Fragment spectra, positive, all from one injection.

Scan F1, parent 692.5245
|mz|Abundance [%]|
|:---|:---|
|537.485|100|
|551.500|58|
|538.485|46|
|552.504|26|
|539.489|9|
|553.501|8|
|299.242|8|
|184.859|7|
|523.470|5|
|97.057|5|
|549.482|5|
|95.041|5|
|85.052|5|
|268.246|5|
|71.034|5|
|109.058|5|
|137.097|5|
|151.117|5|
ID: Lipid: PE 32:0 (C37H74NO8P, [M+H]+). tR 6.4 min.
Assigned peaks: 137.097 C9H13O+; 523.470 C33H63O4+ (C4H12NO4P lost); 537.485 C34H65O4+ (C3H10NO4P lost); 538.485 C33H64NO4+ (C4H11O4P lost); 551.500 C35H67O4+ (C2H8NO4P lost)

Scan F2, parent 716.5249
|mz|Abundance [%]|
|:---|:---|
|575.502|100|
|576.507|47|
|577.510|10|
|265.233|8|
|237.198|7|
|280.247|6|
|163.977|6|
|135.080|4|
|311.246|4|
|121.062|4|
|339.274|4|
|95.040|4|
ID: [M+H]+ of PE 34:2, C39H74NO8P (rule-based lipid annotation). tR 7.1 min.
Assigned peaks: 135.080 C9H11O+; 575.502 C37H67O4+ (C2H8NO4P lost)

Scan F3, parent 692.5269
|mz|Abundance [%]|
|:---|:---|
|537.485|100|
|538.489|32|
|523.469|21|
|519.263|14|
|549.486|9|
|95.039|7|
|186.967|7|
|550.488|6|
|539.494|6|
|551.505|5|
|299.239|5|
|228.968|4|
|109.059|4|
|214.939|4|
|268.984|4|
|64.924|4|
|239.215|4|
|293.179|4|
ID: Composition C37H75NO8P+; not identified further. Likely class: Glycerophospholipids. Estimated probability 0.95. tR 5.8 min.
Assigned peaks: 299.239 C21H31O+; 523.469 C33H63O4+ (C4H12NO4P lost); 537.485 C34H65O4+ (C3H10NO4P lost); 549.486 C35H65O4+ (C2H10NO4P lost); 551.505 C35H67O4+ (C2H8NO4P lost)

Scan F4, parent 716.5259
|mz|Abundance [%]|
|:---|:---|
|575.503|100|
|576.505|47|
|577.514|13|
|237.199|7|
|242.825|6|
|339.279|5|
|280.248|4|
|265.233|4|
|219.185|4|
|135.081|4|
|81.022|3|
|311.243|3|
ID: Lipid: PE 34:2 (C39H74NO8P, [M+H]+). tR 9.3 min.
Assigned peaks: 575.503 C37H67O4+ (C2H8NO4P lost)

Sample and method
Acquired on: impact HD
Run type: blank
Project: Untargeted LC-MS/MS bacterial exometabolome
Keywords: Natural products
Repository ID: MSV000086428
